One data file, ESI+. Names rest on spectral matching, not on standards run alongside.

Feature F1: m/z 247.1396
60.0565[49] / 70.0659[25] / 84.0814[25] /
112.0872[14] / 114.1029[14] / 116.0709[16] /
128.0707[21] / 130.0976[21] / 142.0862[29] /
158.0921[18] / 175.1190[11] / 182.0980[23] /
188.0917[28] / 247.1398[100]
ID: C9H19N4O4+; most likely C9H18N4O4 as [M+H]+. No structure assigned. Likely class: Carboxylic acids and derivatives. (p = 0.82). Retention time: 11.7 min. Collision energy 30.
Fragment ions: 247.1398 precursor; 188.0917 C8H14NO4+; 175.1190 C6H15N4O2+; 158.0921 C6H12N3O2+; 142.0862 C7H12NO2+; 130.0976 C5H12N3O+; 128.0707 C6H10NO2+; 116.0709 C5H10NO2+; 114.1029 C5H12N3+; 112.0872 C5H10N3+; 84.0814 C5H10N+; 70.0659 C4H8N+

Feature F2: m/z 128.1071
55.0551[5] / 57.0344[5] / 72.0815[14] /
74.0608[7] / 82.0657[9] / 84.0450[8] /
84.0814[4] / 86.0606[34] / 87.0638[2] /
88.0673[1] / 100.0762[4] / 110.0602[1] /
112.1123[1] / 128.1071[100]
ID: Composition C7H14NO+; not identified further. (p = 0.98). Retention time: 11.7 min. Collision energy 30.
Fragment ions: 128.1071 precursor; 100.0762 C5H10NO+; 86.0606 C4H8NO+; 84.0814 C5H10N+; 84.0450 C4H6NO+; 82.0657 C5H8N+; 74.0608 C3H8NO+; 72.0815 C4H10N+; 57.0344 C3H5O+; 55.0551 C4H7+

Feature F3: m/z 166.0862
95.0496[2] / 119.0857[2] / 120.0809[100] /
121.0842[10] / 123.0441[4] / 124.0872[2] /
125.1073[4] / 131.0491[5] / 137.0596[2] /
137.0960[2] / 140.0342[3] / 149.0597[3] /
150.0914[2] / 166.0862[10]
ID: Formula C9H11NO2, ion [M+H]+. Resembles Phenylalanine (NC(Cc1ccccc1)C(=O)O) but not peak for peak; possibly an isomer. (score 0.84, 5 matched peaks). Retention time: 11.7 min. Collision energy 30.
Fragment ions: 166.0862 precursor; 149.0597 C9H9O2+; 131.0491 C9H7O+; 120.0809 C8H10N+

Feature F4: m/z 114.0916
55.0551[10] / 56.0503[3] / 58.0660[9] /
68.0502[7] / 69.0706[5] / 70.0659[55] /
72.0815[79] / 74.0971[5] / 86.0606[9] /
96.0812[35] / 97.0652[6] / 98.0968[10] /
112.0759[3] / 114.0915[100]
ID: Composition C6H12NO+; not identified further. (p = 1.00). Retention time: 11.7 min. Collision energy 30.
Fragment ions: 114.0915 precursor; 97.0652 C6H9O+; 96.0812 C6H10N+; 86.0606 C4H8NO+; 72.0815 C4H10N+; 70.0659 C4H8N+; 69.0706 C5H9+; 68.0502 C4H6N+; 58.0660 C3H8N+; 56.0503 C3H6N+; 55.0551 C4H7+

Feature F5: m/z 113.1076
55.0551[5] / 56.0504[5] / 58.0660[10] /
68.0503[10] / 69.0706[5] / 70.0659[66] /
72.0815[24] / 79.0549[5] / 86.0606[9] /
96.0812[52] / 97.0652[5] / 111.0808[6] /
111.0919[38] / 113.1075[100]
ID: Composition C6H13N2+; not identified further. (p = 0.98). Retention time: 11.7 min. Collision energy 30.
Fragment ions: 113.1075 precursor; 96.0812 C6H10N+; 72.0815 C4H10N+; 70.0659 C4H8N+; 69.0706 C5H9+; 68.0503 C4H6N+; 58.0660 C3H8N+; 56.0504 C3H6N+; 55.0551 C4H7+

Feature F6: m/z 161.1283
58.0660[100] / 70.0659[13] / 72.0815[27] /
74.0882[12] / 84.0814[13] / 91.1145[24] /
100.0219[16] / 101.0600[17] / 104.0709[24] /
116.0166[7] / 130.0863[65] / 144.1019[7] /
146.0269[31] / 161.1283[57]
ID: Composition C7H17N2O2+; not identified further. (p = 1.00). Retention time: 11.7 min. Collision energy 30.
Fragment ions: 161.1283 precursor; 144.1019 C7H14NO2+; 130.0863 C6H12NO2+; 104.0709 C4H10NO2+; 101.0600 C5H9O2+; 84.0814 C5H10N+; 72.0815 C4H10N+; 70.0659 C4H8N+; 58.0660 C3H8N+

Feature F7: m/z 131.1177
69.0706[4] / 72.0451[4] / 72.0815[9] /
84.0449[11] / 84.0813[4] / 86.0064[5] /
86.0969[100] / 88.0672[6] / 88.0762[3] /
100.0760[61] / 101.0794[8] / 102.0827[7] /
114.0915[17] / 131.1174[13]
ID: Composition C6H15N2O+; not identified further. (p = 0.98). Retention time: 11.7 min. Collision energy 30.
Fragment ions: 131.1174 precursor; 114.0915 C6H12NO+; 100.0760 C5H10NO+; 86.0969 C5H12N+; 72.0815 C4H10N+

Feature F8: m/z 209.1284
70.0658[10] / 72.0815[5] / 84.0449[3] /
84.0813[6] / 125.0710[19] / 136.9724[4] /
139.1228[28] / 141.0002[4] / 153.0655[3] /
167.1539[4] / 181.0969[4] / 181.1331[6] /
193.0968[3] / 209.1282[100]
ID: Composition C11H17N2O2+; not identified further. (p = 0.99). Retention time: 11.8 min. Collision energy 30.
Fragment ions: 209.1282 precursor; 193.0968 C10H13N2O2+; 181.1331 C10H17N2O+; 181.0969 C9H13N2O2+; 153.0655 C7H9N2O2+; 139.1228 C8H15N2+; 125.0710 C6H9N2O+; 84.0813 C5H10N+; 84.0449 C4H6NO+; 72.0815 C4H10N+; 70.0658 C4H8N+

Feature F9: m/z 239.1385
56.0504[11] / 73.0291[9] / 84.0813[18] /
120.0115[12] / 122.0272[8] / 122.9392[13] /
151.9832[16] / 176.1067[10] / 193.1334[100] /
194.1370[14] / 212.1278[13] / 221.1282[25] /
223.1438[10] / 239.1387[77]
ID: Composition C12H19N2O3+; not identified further. (p = 0.98). Retention time: 11.8 min. Collision energy 30.
Fragment ions: 239.1387 precursor; 221.1282 C12H17N2O2+; 212.1278 C11H18NO3+; 193.1334 C11H17N2O+; 176.1067 C11H14NO+; 84.0813 C5H10N+; 73.0291 C3H5O2+; 56.0504 C3H6N+

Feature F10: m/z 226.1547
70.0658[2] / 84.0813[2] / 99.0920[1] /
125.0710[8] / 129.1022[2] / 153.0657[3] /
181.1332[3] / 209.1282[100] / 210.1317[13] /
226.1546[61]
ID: C11H20N3O2+; most likely C11H19N3O2 as [M+H]+. No structure assigned. (p = 0.98). Retention time: 11.8 min. Collision energy 30.
Ranked candidates for C11H19N3O2 [M+H]+: NCCCCC1NC(=O)C2CCCN2C1=O 0.40; not listed 0.60
Fragment ions: 226.1546 precursor; 209.1282 C11H17N2O2+; 125.0710 C6H9N2O+

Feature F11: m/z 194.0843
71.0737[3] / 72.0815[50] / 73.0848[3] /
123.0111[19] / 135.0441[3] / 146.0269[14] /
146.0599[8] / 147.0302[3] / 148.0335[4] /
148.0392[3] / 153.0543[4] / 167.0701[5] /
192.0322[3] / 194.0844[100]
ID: Composition C7H16NO3S+; not identified further. Likely class: Organic sulfonic acids and derivatives. (p = 0.95). Retention time: 11.8 min. Collision energy 30.
Ranked candidates: C=C[N+](C)(C)CCCS(=O)(=O)O as [M]+ (in silico) 0.15; 3-[2-hydroxypropyl(methyl)amino]propane-1-sulfonic acid, CC(O)CN(C)CCCS(=O)(=O)O as [M+H-H2O]+ 0.08; C[N+](C)(CCO)CCCS(=O)(=O)[O-] as [M+H-H2O]+ 0.06; not listed 0.71
Fragment ions: 194.0844 precursor; 146.0269 C5H8NO2S+; 123.0111 C3H7O3S+; 72.0815 C4H10N+

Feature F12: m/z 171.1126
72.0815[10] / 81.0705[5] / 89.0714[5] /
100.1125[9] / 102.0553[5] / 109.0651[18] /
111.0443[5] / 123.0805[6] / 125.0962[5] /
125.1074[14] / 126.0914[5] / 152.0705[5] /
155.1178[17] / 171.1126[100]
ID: Composition C8H15N2O2+; not identified further. (p = 0.99). Retention time: 11.9 min. Collision energy 30.
Fragment ions: 171.1126 precursor; 126.0914 C7H12NO+; 125.1074 C7H13N2+; 111.0443 C6H7O2+; 109.0651 C7H9O+; 102.0553 C4H8NO2+; 100.1125 C6H14N+; 89.0714 C3H9N2O+; 81.0705 C6H9+; 72.0815 C4H10N+

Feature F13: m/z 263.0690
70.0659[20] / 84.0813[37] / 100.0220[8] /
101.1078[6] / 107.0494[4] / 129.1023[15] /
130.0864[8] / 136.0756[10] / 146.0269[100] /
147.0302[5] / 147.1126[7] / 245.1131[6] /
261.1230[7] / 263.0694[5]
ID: C9H15N2O5S+; most likely C9H14N2O5S as [M+H]+. No structure assigned. (p = 0.83). Retention time: 11.9 min. Collision energy 30.
Fragment ions: 263.0694 precursor; 147.1126 C6H15N2O2+; 146.0269 C5H8NO2S+; 136.0756 C8H10NO+; 130.0864 C6H12NO2+; 129.1023 C6H13N2O+; 107.0494 C7H7O+; 101.1078 C5H13N2+; 100.0220 C4H6NS+; 84.0813 C5H10N+; 70.0659 C4H8N+

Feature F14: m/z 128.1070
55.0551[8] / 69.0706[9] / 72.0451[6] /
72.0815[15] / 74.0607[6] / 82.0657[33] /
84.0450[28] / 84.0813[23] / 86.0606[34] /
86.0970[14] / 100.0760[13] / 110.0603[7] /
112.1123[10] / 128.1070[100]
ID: Composition C7H14NO+; not identified further. (p = 0.98). Retention time: 11.9 min. Collision energy 30.
Fragment ions: 128.1070 precursor; 100.0760 C5H10NO+; 86.0970 C5H12N+; 86.0606 C4H8NO+; 84.0813 C5H10N+; 84.0450 C4H6NO+; 82.0657 C5H8N+; 74.0607 C3H8NO+; 72.0815 C4H10N+; 72.0451 C3H6NO+; 69.0706 C5H9+; 55.0551 C4H7+

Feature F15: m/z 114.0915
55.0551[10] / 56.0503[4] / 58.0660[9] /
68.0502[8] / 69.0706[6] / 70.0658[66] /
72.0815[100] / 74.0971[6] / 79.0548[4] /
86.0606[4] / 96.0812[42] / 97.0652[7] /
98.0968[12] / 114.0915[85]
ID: Composition C6H12NO+; not identified further. (p = 1.00). Retention time: 11.9 min. Collision energy 30.
Fragment ions: 114.0915 precursor; 97.0652 C6H9O+; 96.0812 C6H10N+; 86.0606 C4H8NO+; 79.0548 C6H7+; 72.0815 C4H10N+; 70.0658 C4H8N+; 69.0706 C5H9+; 68.0502 C4H6N+; 58.0660 C3H8N+; 56.0503 C3H6N+; 55.0551 C4H7+

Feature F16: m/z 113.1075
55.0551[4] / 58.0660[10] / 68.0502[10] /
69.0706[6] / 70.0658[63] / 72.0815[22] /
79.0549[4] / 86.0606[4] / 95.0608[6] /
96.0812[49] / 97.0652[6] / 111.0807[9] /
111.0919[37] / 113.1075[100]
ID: Composition C6H13N2+; not identified further. (p = 0.98). Retention time: 11.9 min. Collision energy 30.
Fragment ions: 113.1075 precursor; 96.0812 C6H10N+; 72.0815 C4H10N+; 70.0658 C4H8N+; 69.0706 C5H9+; 68.0502 C4H6N+; 58.0660 C3H8N+; 55.0551 C4H7+

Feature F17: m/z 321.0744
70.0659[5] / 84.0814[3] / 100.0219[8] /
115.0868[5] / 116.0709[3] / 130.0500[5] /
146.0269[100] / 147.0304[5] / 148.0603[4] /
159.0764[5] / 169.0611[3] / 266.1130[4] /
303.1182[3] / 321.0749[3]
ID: C11H17N2O7S+; most likely C11H16N2O7S as [M+H]+. No structure assigned. Likely class: Carboxylic acids and derivatives. (p = 0.95). Retention time: 11.9 min. Collision energy 30.
Ranked candidates for C11H16N2O7S [M+H]+: CC1(C(=O)NC(CCC(=O)O)C(=O)O)NC(C(=O)O)CS1 (in silico) 0.11; O=C(O)CCC(NC(=O)C1CSCC(C(=O)O)N1)C(=O)O (in silico) 0.06; not listed 0.83
Fragment ions: 321.0749 precursor; 159.0764 C6H11N2O3+; 148.0603 C5H10NO4+; 146.0269 C5H8NO2S+; 130.0500 C5H8NO3+; 115.0868 C5H11N2O+; 100.0219 C4H6NS+; 70.0659 C4H8N+

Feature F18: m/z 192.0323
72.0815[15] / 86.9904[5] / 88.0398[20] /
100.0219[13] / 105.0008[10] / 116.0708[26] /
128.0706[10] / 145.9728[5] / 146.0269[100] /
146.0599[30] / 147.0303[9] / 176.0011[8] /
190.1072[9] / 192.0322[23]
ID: C6H10NO4S+; most likely C6H9NO4S as [M+H]+. No structure assigned. (p = 0.95). Retention time: 12.0 min. Collision energy 30.
Ranked candidates for C6H9NO4S [M+H]+: thiomorpholine-3,5-dicarboxylic acid, O=C(O)C1CSCC(C(=O)O)N1 0.14; 2-methyl-1,3-thiazolidine-2,4-dicarboxylic acid, CC1(C(=O)O)NC(C(=O)O)CS1 0.09; 2-(carboxymethyl)-1,3-thiazolidine-4-carboxylic acid, O=C(O)CC1NC(C(=O)O)CS1 0.05; not listed 0.72
Fragment ions: 192.0322 precursor; 176.0011 C5H6NO4S+; 146.0269 C5H8NO2S+; 128.0706 C6H10NO2+; 116.0708 C5H10NO2+; 105.0008 C3H5O2S+; 100.0219 C4H6NS+; 88.0398 C3H6NO2+; 86.9904 C3H3OS+; 72.0815 C4H10N+

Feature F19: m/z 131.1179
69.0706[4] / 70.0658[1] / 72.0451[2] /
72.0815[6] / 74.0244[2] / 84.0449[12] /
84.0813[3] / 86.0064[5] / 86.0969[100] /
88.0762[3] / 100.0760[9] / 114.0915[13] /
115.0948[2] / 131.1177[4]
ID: Composition C6H15N2O+; not identified further. Likely class: Carboxylic acids and derivatives. (p = 1.00). Retention time: 12.0 min. Collision energy 30.
Fragment ions: 131.1177 precursor; 114.0915 C6H12NO+; 100.0760 C5H10NO+; 86.0969 C5H12N+; 72.0815 C4H10N+

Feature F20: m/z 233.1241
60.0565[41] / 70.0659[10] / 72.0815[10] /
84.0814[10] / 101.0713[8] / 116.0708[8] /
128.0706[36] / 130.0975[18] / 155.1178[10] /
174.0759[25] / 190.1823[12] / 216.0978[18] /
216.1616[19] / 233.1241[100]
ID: C8H17N4O4+; most likely C8H16N4O4 as [M+H]+. No structure assigned. (p = 0.86). Retention time: 12.0 min. Collision energy 30.
Ranked candidates for C8H16N4O4 [M+H]+: 5-carbamimidamido-2-(carboxymethylamino)pentanoic acid, N=C(N)NCCCC(NCC(=O)O)C(=O)O 0.13; not listed 0.87
Fragment ions: 233.1241 precursor; 216.0978 C8H14N3O4+; 174.0759 C7H12NO4+; 130.0975 C5H12N3O+; 128.0706 C6H10NO2+; 116.0708 C5H10NO2+; 101.0713 C4H9N2O+; 84.0814 C5H10N+; 72.0815 C4H10N+; 70.0659 C4H8N+

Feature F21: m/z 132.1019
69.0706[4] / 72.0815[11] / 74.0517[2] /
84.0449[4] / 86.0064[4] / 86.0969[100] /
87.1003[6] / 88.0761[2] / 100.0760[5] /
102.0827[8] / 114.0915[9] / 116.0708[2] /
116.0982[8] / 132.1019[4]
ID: C6H14NO2+; most likely C6H13NO2 as [M+H]+. No structure assigned. (p = 0.99). Retention time: 12.0 min. Collision energy 30.
Ranked candidates for C6H13NO2 [M+H]+: Leucine, CC(C)CC(N)C(=O)O 0.29; Isoleucine, CCC(C)C(N)C(=O)O 0.10; not listed 0.61
Fragment ions: 132.1019 precursor; 114.0915 C6H12NO+; 100.0760 C5H10NO+; 86.0969 C5H12N+; 84.0449 C4H6NO+; 72.0815 C4H10N+

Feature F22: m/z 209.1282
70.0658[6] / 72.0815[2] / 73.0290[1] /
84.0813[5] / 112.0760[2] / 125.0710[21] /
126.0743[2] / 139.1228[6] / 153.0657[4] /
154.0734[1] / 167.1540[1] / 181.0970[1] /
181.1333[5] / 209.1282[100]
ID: Tentative composition C11H17N2O2+. (p = 0.79). Retention time: 12.0 min. Collision energy 30.
Fragment ions: 209.1282 precursor; 181.1333 C10H17N2O+; 181.0970 C9H13N2O2+; 153.0657 C7H9N2O2+; 139.1228 C8H15N2+; 125.0710 C6H9N2O+; 112.0760 C6H10NO+; 84.0813 C5H10N+; 73.0290 C3H5O2+; 72.0815 C4H10N+; 70.0658 C4H8N+

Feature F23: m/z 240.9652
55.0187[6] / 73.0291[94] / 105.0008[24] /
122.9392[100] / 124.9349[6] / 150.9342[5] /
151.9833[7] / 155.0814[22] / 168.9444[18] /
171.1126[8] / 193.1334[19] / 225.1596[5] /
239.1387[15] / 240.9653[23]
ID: Not annotated. Retention time: 12.0 min. Collision energy 30.

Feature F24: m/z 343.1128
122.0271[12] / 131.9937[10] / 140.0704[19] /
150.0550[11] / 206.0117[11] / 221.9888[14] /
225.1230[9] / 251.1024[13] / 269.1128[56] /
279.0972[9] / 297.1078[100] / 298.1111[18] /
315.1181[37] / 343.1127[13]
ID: C14H19N2O8+ fits the precursor and fragments; [M+H]+ of C14H18N2O8. Structure not assigned. Retention time: 12.0 min. Collision energy 30.
Fragment ions: 343.1127 precursor; 315.1181 C13H19N2O7+; 297.1078 C13H17N2O6+; 279.0972 C13H15N2O5+; 269.1128 C12H17N2O5+; 251.1024 C12H15N2O4+; 225.1230 C11H17N2O3+; 150.0550 C8H8NO2+; 140.0704 C7H10NO2+; 131.9937 C3H2NO5+

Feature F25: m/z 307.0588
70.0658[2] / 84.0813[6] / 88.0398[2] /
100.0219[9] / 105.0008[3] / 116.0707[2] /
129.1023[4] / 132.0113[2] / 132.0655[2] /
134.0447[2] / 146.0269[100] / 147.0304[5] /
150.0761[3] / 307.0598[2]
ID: C10H15N2O7S+; most likely C10H14N2O7S as [M+H]+. No structure assigned. Likely class: Carboxylic acids and derivatives. (p = 0.96). Retention time: 12.0 min. Collision energy 30.
Ranked candidates for C10H14N2O7S [M+H]+: O=C(O)CC(NC(=O)C1CSCC(C(=O)O)N1)C(=O)O (in silico) 0.09; CC1(C(=O)NC(CC(=O)O)C(=O)O)NC(C(=O)O)CS1 (in silico) 0.08; not listed 0.83
Fragment ions: 307.0598 precursor; 146.0269 C5H8NO2S+; 100.0219 C4H6NS+; 84.0813 C5H10N+

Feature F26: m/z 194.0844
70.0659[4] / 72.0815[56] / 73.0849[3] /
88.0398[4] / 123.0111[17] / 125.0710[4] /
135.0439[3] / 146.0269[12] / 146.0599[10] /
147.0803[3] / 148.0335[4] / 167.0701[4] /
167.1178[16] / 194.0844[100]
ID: Composition C7H16NO3S+; not identified further. Likely class: Organic sulfonic acids and derivatives. (p = 0.95). Retention time: 12.0 min. Collision energy 30.
Ranked candidates: C=C[N+](C)(C)CCCS(=O)(=O)O as [M]+ (in silico) 0.15; 3-[2-hydroxypropyl(methyl)amino]propane-1-sulfonic acid, CC(O)CN(C)CCCS(=O)(=O)O as [M+H-H2O]+ 0.08; C[N+](C)(CCO)CCCS(=O)(=O)[O-] as [M+H-H2O]+ 0.06; not listed 0.71
Fragment ions: 194.0844 precursor; 146.0269 C5H8NO2S+; 123.0111 C3H7O3S+; 88.0398 C3H6NO2+; 72.0815 C4H10N+; 70.0659 C4H8N+

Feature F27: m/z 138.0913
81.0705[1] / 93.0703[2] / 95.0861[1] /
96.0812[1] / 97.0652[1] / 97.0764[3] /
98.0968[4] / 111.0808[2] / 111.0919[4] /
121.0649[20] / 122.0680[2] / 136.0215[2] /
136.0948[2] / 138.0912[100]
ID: Composition C8H12NO+; not identified further. (p = 1.00). Retention time: 12.0 min. Collision energy 30.
Fragment ions: 138.0912 precursor; 121.0649 C8H9O+; 111.0808 C7H11O+; 97.0652 C6H9O+; 96.0812 C6H10N+; 95.0861 C7H11+; 93.0703 C7H9+; 81.0705 C6H9+

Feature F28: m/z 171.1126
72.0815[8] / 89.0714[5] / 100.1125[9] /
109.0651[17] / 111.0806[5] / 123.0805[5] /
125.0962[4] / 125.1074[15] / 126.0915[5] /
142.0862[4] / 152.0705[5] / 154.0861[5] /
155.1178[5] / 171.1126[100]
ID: C8H15N2O2+; most likely C8H14N2O2 as [M+H]+. No structure assigned. (p = 0.85). Retention time: 12.0 min. Collision energy 30.
Ranked candidates for C8H14N2O2 [M+H]+: 2-methyl-5-propan-2-yl-2,5-dihydropyrazine-3,6-diol, CC1N=C(O)C(C(C)C)N=C1O 0.16; 1,5-diazecane-2,6-dione, O=C1CCCCNC(=O)CCN1 0.03; not listed 0.81
Fragment ions: 171.1126 precursor; 154.0861 C8H12NO2+; 142.0862 C7H12NO2+; 126.0915 C7H12NO+; 125.1074 C7H13N2+; 111.0806 C7H11O+; 109.0651 C7H9O+; 100.1125 C6H14N+; 89.0714 C3H9N2O+; 72.0815 C4H10N+

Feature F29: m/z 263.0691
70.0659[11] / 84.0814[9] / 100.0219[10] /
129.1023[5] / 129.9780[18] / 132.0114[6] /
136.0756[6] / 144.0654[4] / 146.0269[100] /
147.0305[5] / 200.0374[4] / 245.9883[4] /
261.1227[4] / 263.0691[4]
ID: C9H15N2O5S+; most likely C9H14N2O5S as [M+H]+. No structure assigned. (p = 0.83). Retention time: 12.1 min. Collision energy 30.
Fragment ions: 263.0691 precursor; 200.0374 C8H10NO3S+; 146.0269 C5H8NO2S+; 136.0756 C8H10NO+; 132.0114 C4H6NO2S+; 129.9780 C3NO5+; 129.1023 C6H13N2O+; 100.0219 C4H6NS+; 84.0814 C5H10N+; 70.0659 C4H8N+

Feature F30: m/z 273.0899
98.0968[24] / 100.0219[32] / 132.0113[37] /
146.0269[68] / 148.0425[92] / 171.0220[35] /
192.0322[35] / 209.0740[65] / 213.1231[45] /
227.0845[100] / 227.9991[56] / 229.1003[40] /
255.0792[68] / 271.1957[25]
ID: Tentative composition C11H17N2O4S+. (p = 0.80). Retention time: 12.1 min. Collision energy 30.
Fragment ions: 255.0792 C11H15N2O3S+; 229.1003 C10H17N2O2S+; 227.0845 C10H15N2O2S+; 213.1231 C10H17N2O3+; 209.0740 C10H13N2OS+; 192.0322 C6H10NO4S+; 171.0220 C6H7N2O2S+; 148.0425 C5H10NO2S+; 146.0269 C5H8NO2S+; 132.0113 C4H6NO2S+; 100.0219 C4H6NS+; 98.0968 C6H12N+

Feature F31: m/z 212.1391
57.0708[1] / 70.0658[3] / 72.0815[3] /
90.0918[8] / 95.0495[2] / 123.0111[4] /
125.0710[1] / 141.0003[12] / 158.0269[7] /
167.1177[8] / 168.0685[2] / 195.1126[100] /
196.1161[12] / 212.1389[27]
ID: Composition C10H18N3O2+; not identified further. (p = 0.93). Retention time: 12.1 min. Collision energy 30.
Ranked candidates: NCCCC1NC(=O)C2CCCN2C1=O as [M+H]+ 0.34; O=C1C2CCCN2C(=O)C2CCCN12 as [M+NH4]+ 0.07; not listed 0.59
Fragment ions: 212.1389 precursor; 195.1126 C10H15N2O2+; 167.1177 C9H15N2O+; 90.0918 C4H12NO+

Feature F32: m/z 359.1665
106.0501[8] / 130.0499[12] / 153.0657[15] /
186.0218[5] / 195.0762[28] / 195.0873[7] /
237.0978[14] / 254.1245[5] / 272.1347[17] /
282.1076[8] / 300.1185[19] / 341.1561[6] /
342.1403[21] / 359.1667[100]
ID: C13H23N6O6+; most likely C13H22N6O6 as [M+H]+. No structure assigned. Likely class: Carboxylic acids and derivatives. (p = 0.93). Retention time: 12.1 min. Collision energy 30.
Ranked candidates for C13H22N6O6 [M+H]+: NC(N)=NCCCC1NC(=O)C(CC(=O)NC(CO)C(=O)O)NC1=O (in silico) 0.12; not listed 0.88
Fragment ions: 359.1667 precursor; 342.1403 C13H20N5O6+; 341.1561 C13H21N6O5+; 300.1185 C12H18N3O6+; 282.1076 C10H14N6O4+•; 272.1347 C10H18N5O4+; 254.1245 C10H16N5O3+; 237.0978 C10H13N4O3+; 195.0762 C9H11N2O3+; 153.0657 C7H9N2O2+; 130.0499 C5H8NO3+; 106.0501 C3H8NO3+

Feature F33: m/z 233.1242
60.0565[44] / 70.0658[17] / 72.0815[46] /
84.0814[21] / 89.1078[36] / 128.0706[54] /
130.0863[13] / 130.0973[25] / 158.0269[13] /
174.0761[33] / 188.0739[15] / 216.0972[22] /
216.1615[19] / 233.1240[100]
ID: C8H17N4O4+; most likely C8H16N4O4 as [M+H]+. No structure assigned. Likely class: Carboxylic acids and derivatives. (p = 0.84). Retention time: 12.1 min. Collision energy 30.
Ranked candidates for C8H16N4O4 [M+H]+: 5-carbamimidamido-2-(carboxymethylamino)pentanoic acid, N=C(N)NCCCC(NCC(=O)O)C(=O)O 0.13; not listed 0.87
Fragment ions: 233.1240 precursor; 216.0972 C8H14N3O4+; 174.0761 C7H12NO4+; 130.0973 C5H12N3O+; 130.0863 C6H12NO2+; 128.0706 C6H10NO2+; 89.1078 C4H13N2+; 84.0814 C5H10N+; 72.0815 C4H10N+; 70.0658 C4H8N+

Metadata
Organism: Mus musculus gut microbiota
MS platform: Thermo Q Exactive Orbitrap
Study design: Fecal microbiota from mice were cultured anaerobically with 13C-labelled inulin or 13C-cellulose to trace fiber-derived metabolites. The design pairs each mouse sample across the two fibers, and the culture medium was analysed by stable isotope-resolved metabolomics.
Sample: method: HILIC positive mode; treatment: 13C-cellulose; time: 24 h; dose: 4 g/L; material: culture medium of fecal microbiota
Project: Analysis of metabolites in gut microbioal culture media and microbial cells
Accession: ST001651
